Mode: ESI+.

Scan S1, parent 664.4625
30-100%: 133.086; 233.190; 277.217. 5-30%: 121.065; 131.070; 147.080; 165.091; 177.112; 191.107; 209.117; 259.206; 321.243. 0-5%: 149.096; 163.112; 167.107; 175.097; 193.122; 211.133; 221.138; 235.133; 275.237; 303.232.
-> Ion C34H66NO11+, likely [M+NH4]+ of C34H62O11; structure open. Class: Benzene and substituted derivatives. Elutes at 13.8 min.
Assigned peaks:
  121.065 C8H9O+
  131.070 C6H11O3+
  133.086 C6H13O3+
  147.080 C10H11O+
  149.096 C10H13O+
  165.091 C10H13O2+
  175.097 C8H15O4+
  177.112 C8H17O4+
  191.107 C12H15O2+
  209.117 C12H17O3+
  233.190 C16H25O+
  259.206 C18H27O+
  277.217 C18H29O2+
  321.243 C20H33O3+
Structure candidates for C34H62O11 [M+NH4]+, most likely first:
  Oxtoxynol-10, CC(C)(C)CC(C)(C)c1ccc(OCCOCCOCCOCCOCCOCCOCCOCCOCCOCCO)cc1, p=47%
  CCCCCCCCc1ccc(OCCOCCOCCOCCOCCOCCOCCOCCOCCOCCO)cc1, p=9%
  CCCCCC(C)(C)c1ccc(OCCOCCOCCOCCOCCOCCOCCOCCOCCOCCO)cc1, p=3%
  not listed, p=41%

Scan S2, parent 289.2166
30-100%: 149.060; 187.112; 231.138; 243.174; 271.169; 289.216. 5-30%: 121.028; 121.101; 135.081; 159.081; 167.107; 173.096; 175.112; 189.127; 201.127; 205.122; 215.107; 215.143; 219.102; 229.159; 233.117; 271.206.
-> The ion is C19H29O2+. Elutes at 11.7 min.
Assigned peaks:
  121.028 C7H5O2+
  121.101 C9H13+
  135.081 C9H11O+
  149.060 C9H9O2+
  159.081 C11H11O+
  167.107 C10H15O2+
  173.096 C12H13O+
  175.112 C12H15O+
  187.112 C13H15O+
  189.127 C13H17O+
  201.127 C14H17O+
  205.122 C13H17O2+
  215.143 C15H19O+
  229.159 C16H21O+
  231.138 C15H19O2+
  243.174 C17H23O+
  271.206 C19H27O+
  289.216 C19H29O2+ precursor

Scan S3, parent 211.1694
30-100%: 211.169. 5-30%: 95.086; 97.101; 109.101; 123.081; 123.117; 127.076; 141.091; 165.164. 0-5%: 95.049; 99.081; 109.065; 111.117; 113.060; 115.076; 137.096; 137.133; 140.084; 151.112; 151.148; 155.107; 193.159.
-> Ion C13H23O2+, likely [M+H]+ of C13H22O2; structure open. Elutes at 11.0 min.
Assigned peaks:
  95.086 C7H11+
  97.101 C7H13+
  99.081 C6H11O+
  109.065 C7H9O+
  109.101 C8H13+
  111.117 C8H15+
  113.060 C6H9O2+
  123.081 C8H11O+
  123.117 C9H15+
  127.076 C7H11O2+
  137.096 C9H13O+
  137.133 C10H17+
  141.091 C8H13O2+
  151.112 C10H15O+
  155.107 C9H15O2+
  165.164 C12H21+
  193.159 C13H21O+
  211.169 C13H23O2+ precursor
Structure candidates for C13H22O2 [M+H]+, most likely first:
  2-heptyl-3,4-dimethyl-2H-furan-5-one, CCCCCCCC1OC(=O)C(C)=C1C, p=17%
  5-methyl-3-(5-methylheptyl)furan-2(5H)-one, CCC(C)CCCCC1=CC(C)OC1=O, p=4%
  3-nonylideneoxolan-2-one, CCCCCCCCC=C1CCOC1=O, p=3%
  not listed, p=76%

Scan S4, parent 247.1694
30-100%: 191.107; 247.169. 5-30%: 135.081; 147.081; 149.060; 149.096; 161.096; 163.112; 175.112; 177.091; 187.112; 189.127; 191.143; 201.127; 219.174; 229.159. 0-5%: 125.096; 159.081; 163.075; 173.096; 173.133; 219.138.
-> Ion C16H23O2+, likely [M+H]+ of C16H22O2; structure open. Elutes at 10.4 min.
Assigned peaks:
  125.096 C8H13O+
  135.081 C9H11O+
  147.081 C10H11O+
  149.060 C9H9O2+
  149.096 C10H13O+
  159.081 C11H11O+
  161.096 C11H13O+
  163.075 C10H11O2+
  163.112 C11H15O+
  173.096 C12H13O+
  173.133 C13H17+
  175.112 C12H15O+
  177.091 C11H13O2+
  187.112 C13H15O+
  189.127 C13H17O+
  191.107 C12H15O2+
  191.143 C13H19O+
  201.127 C14H17O+
  219.138 C14H19O2+
  219.174 C15H23O+
  229.159 C16H21O+
  247.169 C16H23O2+ precursor

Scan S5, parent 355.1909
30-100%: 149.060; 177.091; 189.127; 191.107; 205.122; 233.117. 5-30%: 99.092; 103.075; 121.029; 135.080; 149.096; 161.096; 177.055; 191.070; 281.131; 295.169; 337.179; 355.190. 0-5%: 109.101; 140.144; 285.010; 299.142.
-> The ion is C22H27O4+. Elutes at 12.7 min.
Assigned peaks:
  103.075 C5H11O2+
  121.029 C7H5O2+
  135.080 C9H11O+
  149.060 C9H9O2+
  149.096 C10H13O+
  161.096 C11H13O+
  177.055 C10H9O3+
  177.091 C11H13O2+
  189.127 C13H17O+
  191.070 C11H11O3+
  191.107 C12H15O2+
  205.122 C13H17O2+
  233.117 C14H17O3+
  295.169 C20H23O2+
  337.179 C22H25O3+
  355.190 C22H27O4+ precursor

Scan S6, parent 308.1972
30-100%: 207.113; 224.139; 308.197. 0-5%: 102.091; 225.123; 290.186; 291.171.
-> The ion is C16H26N3O3+. Elutes at 10.7 min.
Assigned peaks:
  102.091 C5H12NO+
  207.113 C11H15N2O2+
  224.139 C11H18N3O2+
  290.186 C16H24N3O2+
  308.197 C16H26N3O3+ precursor

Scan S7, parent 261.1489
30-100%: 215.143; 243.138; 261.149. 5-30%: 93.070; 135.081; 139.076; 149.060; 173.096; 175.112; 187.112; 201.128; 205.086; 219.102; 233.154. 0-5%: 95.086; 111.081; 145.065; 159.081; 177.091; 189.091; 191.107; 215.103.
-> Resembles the [M+H-H2O]+ spectrum of parthenolide (C=C1C(=O)OC2C1CCC(C)=CCCC1(C)OC21, m/z 231.1380); the precursor differs by +CH2O. That gives C16H21O3+. Treat the relationship as a lead only. Elutes at 10.6 min.
Assigned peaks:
  93.070 C7H9+
  95.086 C7H11+
  111.081 C7H11O+
  135.081 C9H11O+
  149.060 C9H9O2+
  159.081 C11H11O+
  173.096 C12H13O+
  175.112 C12H15O+
  177.091 C11H13O2+
  187.112 C13H15O+
  189.091 C12H13O2+
  191.107 C12H15O2+
  201.128 C14H17O+
  205.086 C12H13O3+
  215.143 C15H19O+
  219.102 C13H15O3+
  233.154 C15H21O2+
  243.138 C16H19O2+
  261.149 C16H21O3+ precursor

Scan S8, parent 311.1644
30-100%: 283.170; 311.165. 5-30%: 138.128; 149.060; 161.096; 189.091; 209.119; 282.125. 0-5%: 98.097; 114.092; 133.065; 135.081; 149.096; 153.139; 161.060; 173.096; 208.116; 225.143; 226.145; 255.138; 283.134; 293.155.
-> Ion C20H23O3+, likely [M+H]+ of C20H22O3; structure open. Elutes at 11.2 min.
Assigned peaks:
  133.065 C9H9O+
  149.060 C9H9O2+
  149.096 C10H13O+
  161.060 C10H9O2+
  161.096 C11H13O+
  173.096 C12H13O+
  189.091 C12H13O2+
  209.119 C12H17O3+
  255.138 C17H19O2+
  282.125 C18H18O3+•
  283.134 C18H19O3+
  283.170 C19H23O2+
  293.155 C20H21O2+
  311.165 C20H23O3+ precursor

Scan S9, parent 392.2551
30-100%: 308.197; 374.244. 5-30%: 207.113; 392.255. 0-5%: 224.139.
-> Ion C21H34N3O4+, likely [M+H]+ of C21H33N3O4; structure open. Class: Benzene and substituted derivatives. Elutes at 11.4 min.
Assigned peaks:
  207.113 C11H15N2O2+
  308.197 C16H26N3O3+
  374.244 C21H32N3O3+
  392.255 C21H34N3O4+ precursor
Structure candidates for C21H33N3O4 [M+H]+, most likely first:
  CC(C)(C)C(=O)Nc1cc(NC(=O)C(C)(C)C)c(O)c(NC(=O)C(C)(C)C)c1 (in silico), p=4%
  CC(C)CC(=O)Nc1cc(NC(=O)CC(C)C)c(O)c(NC(=O)CC(C)C)c1 (in silico), p=4%
  CCCCC(=O)Nc1cc(NC(=O)CCCC)c(O)c(NC(=O)CCCC)c1 (in silico), p=3%
  not listed, p=89%

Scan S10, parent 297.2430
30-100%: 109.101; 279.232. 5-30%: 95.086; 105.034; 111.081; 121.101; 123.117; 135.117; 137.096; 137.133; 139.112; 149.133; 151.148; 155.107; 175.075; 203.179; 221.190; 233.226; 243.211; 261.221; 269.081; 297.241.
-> The ion is C18H33O3+. Elutes at 11.0 min.
Assigned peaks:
  95.086 C7H11+
  105.034 C7H5O+
  109.101 C8H13+
  111.081 C7H11O+
  121.101 C9H13+
  123.117 C9H15+
  135.117 C10H15+
  137.096 C9H13O+
  137.133 C10H17+
  139.112 C9H15O+
  149.133 C11H17+
  151.148 C11H19+
  155.107 C9H15O2+
  203.179 C15H23+
  221.190 C15H25O+
  233.226 C17H29+
  243.211 C18H27+
  261.221 C18H29O+
  279.232 C18H31O2+
  297.241 C18H33O3+ precursor

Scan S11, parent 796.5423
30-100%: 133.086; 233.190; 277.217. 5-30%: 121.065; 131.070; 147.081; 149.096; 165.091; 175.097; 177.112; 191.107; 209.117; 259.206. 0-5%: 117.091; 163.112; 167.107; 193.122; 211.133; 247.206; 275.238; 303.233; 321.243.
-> Ion C40H78NO14+, likely [M+NH4]+ of C40H74O14; structure open. Elutes at 13.2 min.
Assigned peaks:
  121.065 C8H9O+
  131.070 C6H11O3+
  133.086 C6H13O3+
  147.081 C10H11O+
  149.096 C10H13O+
  165.091 C10H13O2+
  175.097 C8H15O4+
  177.112 C8H17O4+
  191.107 C12H15O2+
  209.117 C12H17O3+
  233.190 C16H25O+
  259.206 C18H27O+
  275.238 C19H31O+
  277.217 C18H29O2+
  321.243 C20H33O3+
Structure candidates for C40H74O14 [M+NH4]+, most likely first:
  Triton X-100.13, CC(C)(C)CC(C)(C)c1ccc(OCCOCCOCCOCCOCCOCCOCCOCCOCCOCCOCCOCCOCCO)cc1, p=46%
  CCCCCCCCc1ccc(OCCOCCOCCOCCOCCOCCOCCOCCOCCOCCOCCOCCOCCO)cc1, p=13%
  not listed, p=41%

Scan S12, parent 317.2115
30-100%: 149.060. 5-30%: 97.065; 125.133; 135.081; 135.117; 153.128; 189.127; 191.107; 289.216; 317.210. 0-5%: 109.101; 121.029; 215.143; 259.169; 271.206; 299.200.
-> The ion is C20H29O3+. Elutes at 13.0 min.
Assigned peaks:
  97.065 C6H9O+
  121.029 C7H5O2+
  125.133 C9H17+
  135.081 C9H11O+
  135.117 C10H15+
  149.060 C9H9O2+
  153.128 C10H17O+
  189.127 C13H17O+
  191.107 C12H15O2+
  271.206 C19H27O+
  289.216 C19H29O2+
  317.210 C20H29O3+ precursor

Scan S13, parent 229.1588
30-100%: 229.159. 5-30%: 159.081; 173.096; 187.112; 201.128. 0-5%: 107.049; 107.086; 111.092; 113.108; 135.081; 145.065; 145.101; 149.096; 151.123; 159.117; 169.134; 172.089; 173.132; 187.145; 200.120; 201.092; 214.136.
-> The ion is C16H21O+. Elutes at 12.9 min.
Assigned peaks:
  107.086 C8H11+
  135.081 C9H11O+
  145.065 C10H9O+
  159.081 C11H11O+
  173.096 C12H13O+
  173.132 C13H17+
  187.112 C13H15O+
  200.120 C14H16O+•
  201.128 C14H17O+
  229.159 C16H21O+ precursor

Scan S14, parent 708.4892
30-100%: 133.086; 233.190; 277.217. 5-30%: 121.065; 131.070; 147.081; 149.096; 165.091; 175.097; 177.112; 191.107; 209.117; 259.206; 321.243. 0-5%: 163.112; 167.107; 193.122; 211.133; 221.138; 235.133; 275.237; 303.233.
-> Ion C36H70NO12+, likely [M+NH4]+ of C36H66O12; structure open. Elutes at 13.6 min.
Assigned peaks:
  121.065 C8H9O+
  131.070 C6H11O3+
  133.086 C6H13O3+
  147.081 C10H11O+
  149.096 C10H13O+
  165.091 C10H13O2+
  175.097 C8H15O4+
  177.112 C8H17O4+
  191.107 C12H15O2+
  209.117 C12H17O3+
  233.190 C16H25O+
  259.206 C18H27O+
  277.217 C18H29O2+
  321.243 C20H33O3+
Structure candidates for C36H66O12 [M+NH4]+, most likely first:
  Octoxynol-11, CC(C)(C)CC(C)(C)c1ccc(OCCOCCOCCOCCOCCOCCOCCOCCOCCOCCOCCO)cc1, p=44%
  CCCCCCCCc1ccc(OCCOCCOCCOCCOCCOCCOCCOCCOCCOCCOCCO)cc1, p=20%
  not listed, p=36%

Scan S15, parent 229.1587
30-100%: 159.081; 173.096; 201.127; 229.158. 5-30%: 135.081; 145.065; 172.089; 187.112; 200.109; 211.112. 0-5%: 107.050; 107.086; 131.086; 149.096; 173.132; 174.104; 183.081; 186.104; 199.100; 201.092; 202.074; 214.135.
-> The ion is C16H21O+. Elutes at 10.9 min.
Assigned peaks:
  107.050 C7H7O+
  107.086 C8H11+
  135.081 C9H11O+
  145.065 C10H9O+
  159.081 C11H11O+
  172.089 C12H12O+•
  173.096 C12H13O+
  173.132 C13H17+
  187.112 C13H15O+
  201.127 C14H17O+
  229.158 C16H21O+ precursor

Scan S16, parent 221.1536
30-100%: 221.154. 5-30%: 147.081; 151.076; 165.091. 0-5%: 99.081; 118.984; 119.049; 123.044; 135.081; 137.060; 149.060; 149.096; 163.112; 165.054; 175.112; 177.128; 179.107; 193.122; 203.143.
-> The ion is C14H21O2+. Class: Organooxygen compounds. Elutes at 13.6 min.
Assigned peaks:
  99.081 C6H11O+
  119.049 C8H7O+
  123.044 C7H7O2+
  135.081 C9H11O+
  137.060 C8H9O2+
  147.081 C10H11O+
  149.060 C9H9O2+
  149.096 C10H13O+
  151.076 C9H11O2+
  163.112 C11H15O+
  165.091 C10H13O2+
  175.112 C12H15O+
  177.128 C12H17O+
  179.107 C11H15O2+
  193.122 C12H17O2+
  203.143 C14H19O+
  221.154 C14H21O2+ precursor

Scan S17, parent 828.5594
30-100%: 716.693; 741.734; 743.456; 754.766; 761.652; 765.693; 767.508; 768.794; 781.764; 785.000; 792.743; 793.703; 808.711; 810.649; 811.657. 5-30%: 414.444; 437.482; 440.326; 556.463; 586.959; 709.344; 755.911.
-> No annotation. Elutes at 10.5 min.

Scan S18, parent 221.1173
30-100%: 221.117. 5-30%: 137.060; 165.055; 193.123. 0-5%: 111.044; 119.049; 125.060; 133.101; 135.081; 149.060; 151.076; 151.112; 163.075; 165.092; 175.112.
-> The ion is C13H17O3+. Elutes at 10.7 min.
Assigned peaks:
  119.049 C8H7O+
  125.060 C7H9O2+
  133.101 C10H13+
  135.081 C9H11O+
  137.060 C8H9O2+
  149.060 C9H9O2+
  151.076 C9H11O2+
  151.112 C10H15O+
  163.075 C10H11O2+
  165.055 C9H9O3+
  175.112 C12H15O+
  193.123 C12H17O2+
  221.117 C13H17O3+ precursor

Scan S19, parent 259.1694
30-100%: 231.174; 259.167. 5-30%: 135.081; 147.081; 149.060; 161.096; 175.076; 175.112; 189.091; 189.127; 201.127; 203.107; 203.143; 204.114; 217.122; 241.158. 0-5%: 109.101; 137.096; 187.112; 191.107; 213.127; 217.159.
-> The ion is C17H23O2+. Elutes at 11.0 min.
Assigned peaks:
  109.101 C8H13+
  135.081 C9H11O+
  137.096 C9H13O+
  147.081 C10H11O+
  149.060 C9H9O2+
  161.096 C11H13O+
  175.076 C11H11O2+
  175.112 C12H15O+
  187.112 C13H15O+
  189.091 C12H13O2+
  189.127 C13H17O+
  191.107 C12H15O2+
  201.127 C14H17O+
  203.107 C13H15O2+
  203.143 C14H19O+
  204.114 C13H16O2+•
  213.127 C15H17O+
  217.122 C14H17O2+
  217.159 C15H21O+
  231.174 C16H23O+
  241.158 C17H21O+
  259.167 C17H23O2+ precursor

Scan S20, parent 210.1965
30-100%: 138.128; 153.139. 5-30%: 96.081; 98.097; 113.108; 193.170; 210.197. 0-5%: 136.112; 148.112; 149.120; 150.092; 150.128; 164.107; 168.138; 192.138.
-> Ion C12H24N3+, likely [M+H]+ of C12H23N3; structure open. Elutes at 13.3 min.
Assigned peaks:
  96.081 C6H10N+
  98.097 C6H12N+
  113.108 C6H13N2+
  138.128 C9H16N+
  153.139 C9H17N2+
  193.170 C12H21N2+
  210.197 C12H24N3+ precursor

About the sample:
Sample origin: Homo sapiens
MS platform: LTQ Orbitrap Velos
Sample: treatment: icMERS-CoV infection; method: lipidomics LC-MS/MS positive mode, HSS T3 column, LTQ Orbitrap Velos; time: 48 h; material: primary human airway epithelial cells
Title: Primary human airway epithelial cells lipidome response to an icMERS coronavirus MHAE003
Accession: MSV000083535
